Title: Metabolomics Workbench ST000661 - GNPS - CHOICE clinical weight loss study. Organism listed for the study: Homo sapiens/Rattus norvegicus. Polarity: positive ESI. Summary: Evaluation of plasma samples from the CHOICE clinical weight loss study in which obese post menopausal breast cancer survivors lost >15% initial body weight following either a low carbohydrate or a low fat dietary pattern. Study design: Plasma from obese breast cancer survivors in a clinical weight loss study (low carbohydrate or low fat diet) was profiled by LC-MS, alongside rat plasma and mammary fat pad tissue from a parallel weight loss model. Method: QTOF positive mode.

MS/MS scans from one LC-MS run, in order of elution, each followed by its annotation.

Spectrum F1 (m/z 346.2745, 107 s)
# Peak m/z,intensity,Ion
180.139,103,C11H18NO+
194.119,107,C11H16NO2+
197.130,27,
201.164,54,C15H21+
214.163,28,
305.174,100,
328.265,69,C22H34NO+
328.289,35,
346.274,999,precursor
ID: Ion formula C22H36NO2+; adduct and structure open.

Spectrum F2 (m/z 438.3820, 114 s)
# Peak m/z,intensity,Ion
89.062,46,
133.087,93,
177.115,57,
239.149,185,C10H23O6+
421.352,999,C23H49O6+
438.379,578,precursor
ID: Likely formula C23H48O6 ([M+NH4]+, ion C23H52NO6+).
Possible structures for C23H48O6 [M+NH4]+ (probability): 0.20 2-[2-[2-[2-(2-tridecoxyethoxy)ethoxy]ethoxy]ethoxy]ethanol, CCCCCCCCCCCCCOCCOCCOCCOCCOCCO; 0.08 CCCCCCCCCCCC(C)OCCOCCOCCOCCOCCO (in silico); 0.03 CC(C)CC(C)CCCC(C)CCOCCOCCOCCOCCOCCO; 0.69 other

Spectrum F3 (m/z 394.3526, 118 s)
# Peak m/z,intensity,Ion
89.061,53,
133.086,62,
195.123,207,C8H19O5+
377.326,999,C21H45O5+
394.356,235,precursor
ID: Likely formula C21H44O5 ([M+NH4]+, ion C21H48NO5+). Class: Organooxygen compounds.
Possible structures for C21H44O5 [M+NH4]+ (probability): 0.26 2-[2-[2-(2-tridecoxyethoxy)ethoxy]ethoxy]ethanol, CCCCCCCCCCCCCOCCOCCOCCOCCO; 0.03 2-[2-[2-[2-(11-methyldodecoxy)ethoxy]ethoxy]ethoxy]ethanol, CC(C)CCCCCCCCCCOCCOCCOCCOCCO; 0.71 other

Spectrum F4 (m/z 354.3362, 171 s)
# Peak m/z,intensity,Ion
69.074,49,
81.071,31,C6H9+
83.085,36,
95.086,97,C7H11+
97.105,126,
109.101,39,C8H13+
111.117,63,C8H15+
119.087,38,C9H11+
121.101,33,C9H13+
123.117,61,C9H15+
133.103,26,
135.115,57,
147.117,33,C11H15+
161.131,75,
163.147,37,
175.145,68,
203.177,36,
211.166,35,
212.200,45,
221.188,64,
228.194,131,
301.287,138,
319.080,26,
319.301,353,C22H39O+
336.327,500,C22H42NO+
337.154,46,
337.309,234,C22H41O2+
354.336,999,precursor
ID: Ion formula C22H44NO2+; adduct and structure open. Another ion of the same compound would help confirm this.

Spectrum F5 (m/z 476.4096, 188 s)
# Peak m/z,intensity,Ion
69.074,34,
81.071,77,C6H9+
95.087,42,
107.089,61,
109.101,61,C8H13+
121.096,34,
123.117,697,C9H15+
133.095,49,
135.115,36,
151.111,204,
153.127,116,C10H17O+
169.122,249,
201.166,35,
217.194,30,
289.261,66,
291.233,42,C19H31O2+
307.267,36,
423.350,84,
432.338,106,
434.344,127,
440.341,51,
441.317,39,
441.369,43,
441.378,64,
458.346,61,
458.377,39,
459.385,227,C30H51O3+
476.409,999,precursor
ID: Ion formula C30H54NO3+; adduct and structure open.

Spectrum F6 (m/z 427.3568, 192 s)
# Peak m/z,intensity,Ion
59.065,24,
149.097,29,C10H13O+
149.131,23,
165.092,450,C10H13O2+
177.092,30,C11H13O2+
179.106,25,C11H15O2+
184.071,36,
203.107,71,C13H15O2+
205.120,74,
217.019,26,
219.135,28,
232.991,105,
307.252,22,
324.906,20,
335.156,21,
345.211,21,
409.352,53,
427.359,999,precursor
ID: Likely formula C29H46O2 ([M+H]+, ion C29H47O2+).
Possible structures for C29H46O2 [M+H]+ (probability): 0.29 CC(C)=CCCC(C)=CCCC(C)CCCC1(C)CCc2c(C)c(O)c(C)c(C)c2O1; 0.15 Cc1c(C)c2c(c(C)c1O)CCC(C)(CCCC(C)CC=CC(C)C=CCC(C)C)O2; 0.06 C=CC(C(C)CCC=C(C)CCCC(C)C)C1(C)CCc2c(C)c(O)c(C)c(C)c2O1; 0.50 other

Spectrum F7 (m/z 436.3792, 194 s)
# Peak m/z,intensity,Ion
124.075,67,C7H10NO+
152.071,696,C8H10NO2+
383.334,40,C27H43O+
418.369,999,C27H48NO2+
436.382,506,precursor
ID: Ion formula C27H50NO3+; adduct and structure open.

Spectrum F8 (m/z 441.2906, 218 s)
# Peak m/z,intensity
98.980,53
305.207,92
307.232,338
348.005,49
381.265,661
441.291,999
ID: Unassigned.

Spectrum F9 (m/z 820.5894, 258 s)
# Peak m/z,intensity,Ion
133.097,12,
184.073,84,C5H15NO4P+
293.211,26,C18H29O3+
351.252,22,C21H35O4+
364.258,20,
505.364,17,C27H54O6P+
519.442,18,C33H59O4+
541.333,18,C29H50O7P+
606.382,25,
617.510,13,C39H70O3P+
626.421,26,C34H61NO7P+
635.540,26,
637.466,19,
637.506,26,
645.482,39,
662.423,13,C37H61NO7P+
664.465,26,
679.496,20,C39H70NO6P+•
697.508,27,
704.518,27,C45H71NO3P+
767.559,57,C44H80O8P+
784.500,22,
785.519,57,
785.567,50,
802.506,51,
802.590,158,
802.629,33,
820.585,999,precursor
ID: Formula only (level 4): ion C47H83NO8P+; adduct uncertain.

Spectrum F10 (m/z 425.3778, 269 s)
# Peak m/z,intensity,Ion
119.084,28,
121.102,31,C9H13+
123.116,25,
127.112,36,C8H15O+
133.104,20,
135.118,42,C10H15+
137.131,27,
147.116,46,C11H15+
149.134,39,
157.099,24,
159.115,21,
163.149,35,C12H19+
175.147,36,
189.161,24,
189.182,21,
191.176,20,
201.162,46,
203.180,30,C15H23+
215.181,41,C16H23+
217.191,25,
283.241,50,C21H31+
285.259,29,C21H33+
299.294,26,
339.303,89,C25H39+
343.304,31,
369.257,48,
407.366,105,C30H47+
425.379,999,precursor
ID: Ion formula C30H49O+; adduct and structure open.

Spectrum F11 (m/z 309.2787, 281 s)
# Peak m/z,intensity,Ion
55.059,71,
67.056,68,
69.073,103,
81.070,171,C6H9+
93.071,60,C7H9+
95.087,151,
97.070,60,
97.103,78,
105.072,60,
119.085,83,
123.117,81,C9H15+
133.102,120,C10H13+
135.118,108,
137.135,71,
149.132,141,C11H17+
151.148,69,C11H19+
161.132,147,C12H17+
163.147,135,
175.148,94,
179.178,111,
181.163,54,
189.163,72,
193.160,97,C13H21O+
207.182,50,
221.226,83,C16H29+
245.228,730,C18H29+
263.238,861,C18H31O+
309.280,999,precursor
ID: Likely formula C20H36O2 ([M+H]+, ion C20H37O2+).

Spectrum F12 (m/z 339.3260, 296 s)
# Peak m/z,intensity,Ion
57.072,44,
57.077,13,
67.054,82,C5H7+
69.072,41,
71.088,60,
81.071,30,
83.088,30,
84.094,15,
85.104,15,
95.086,32,C7H11+
97.101,70,C7H13+
99.117,17,C7H15+
109.101,43,C8H13+
123.119,46,
137.132,15,C10H17+
158.997,21,
256.964,136,
267.268,215,C18H35O+
279.022,28,
339.328,999,precursor
ID: Ion formula C22H43O2+; adduct and structure open. Class: Fatty Acyls.

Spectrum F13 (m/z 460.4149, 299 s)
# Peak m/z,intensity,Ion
81.072,102,
95.088,53,
109.101,112,C8H13+
119.091,42,
123.117,999,C9H15+
135.117,62,C10H15+
149.132,69,
151.112,123,C10H15O+
161.138,63,
163.148,49,C12H19+
169.122,501,C10H17O2+
177.162,47,
201.164,43,C15H21+
203.178,45,
259.240,85,
343.300,43,C24H39O+
425.379,139,C30H49O+
425.398,45,
442.366,80,
443.388,145,C30H51O2+
460.418,517,precursor
ID: Ion formula C30H54NO2+; adduct and structure open.

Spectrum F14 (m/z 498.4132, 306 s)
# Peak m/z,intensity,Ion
145.122,77,C8H17O2+
201.150,125,C11H21O3+
263.227,59,
337.257,50,
337.276,166,C21H37O3+
463.380,999,C29H51O4+
498.412,307,precursor
ID: Likely formula C29H52O5 ([M+NH4]+, ion C29H56NO5+). Class: Glycerolipids.

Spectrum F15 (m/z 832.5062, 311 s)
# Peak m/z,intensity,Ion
361.274,121,C23H37O3+
647.505,999,
814.598,70,
815.577,48,
ID: Ion formula C46H75NO10P+; adduct and structure open.

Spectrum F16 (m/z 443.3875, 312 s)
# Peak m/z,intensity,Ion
81.077,65,
121.103,40,
133.102,28,C10H13+
135.118,28,
137.136,85,
149.138,29,
151.076,45,C9H11O2+
159.113,30,
163.152,46,
165.087,47,
177.178,48,
179.182,32,
195.191,67,
201.165,69,C15H21+
258.114,78,
261.144,78,
323.227,43,
339.310,89,
383.328,35,
425.377,665,C30H49O+
425.401,75,
443.390,999,precursor
ID: Ion formula C30H51O2+; adduct and structure open.

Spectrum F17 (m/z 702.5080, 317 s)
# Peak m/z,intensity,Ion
184.074,999,C5H15NO4P+
185.076,192,
ID: phosphatidylcholine; PC 30:2; C38H72NO8P; [M+H]+. Sum composition; the individual chains are not resolved.

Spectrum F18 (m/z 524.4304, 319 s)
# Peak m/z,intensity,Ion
227.162,207,
229.181,136,C13H25O3+
335.269,81,
337.274,406,C21H37O3+
339.292,87,C21H39O3+
489.395,999,C31H53O4+
489.432,70,
507.420,156,
524.429,298,precursor
ID: Likely formula C31H54O5 ([M+NH4]+, ion C31H58NO5+). Class: Glycerolipids.

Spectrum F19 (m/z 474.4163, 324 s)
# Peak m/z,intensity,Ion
183.174,60,C12H23O+
201.192,41,
229.181,285,C13H25O3+
238.083,44,
257.211,190,C15H29O3+
285.244,343,C17H33O3+
439.381,999,C27H51O4+
457.386,57,
474.416,163,precursor
ID: diacylglycerol; DG 24:0; C27H52O5; [M+NH4]+. Only the total of carbons and double bonds is known.

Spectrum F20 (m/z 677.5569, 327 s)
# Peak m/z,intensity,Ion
184.074,480,C5H15NO4P+
277.212,45,
303.238,24,
383.239,58,
383.269,27,C17H40N2O5P+
393.176,36,
421.260,28,
449.284,76,
477.352,20,
505.341,31,
505.360,140,
561.452,48,
579.533,174,
617.167,28,
617.185,156,
659.533,47,
677.558,999,precursor
ID: sphingomyelin; SM 32:0;O2; C37H77N2O6P; [M+H]+.

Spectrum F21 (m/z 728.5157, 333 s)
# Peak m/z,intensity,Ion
184.073,444,C5H15NO4P+
185.076,34,
585.484,19,
587.517,19,C35H72O4P+
728.523,999,precursor
ID: Likely formula C40H74NO8P ([M+H]+, ion C40H75NO8P+).

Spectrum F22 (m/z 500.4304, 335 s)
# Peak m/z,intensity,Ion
201.149,198,C11H21O3+
229.182,146,C13H25O3+
257.213,71,C15H29O3+
283.228,72,C17H31O3+
285.243,43,C17H33O3+
311.260,163,C19H35O3+
339.291,295,C21H39O3+
465.397,999,C29H53O4+
483.401,74,
500.433,320,precursor
ID: DG 26:1, C29H54O5, [M+NH4]+; diacylglycerol by its class-specific fragments.
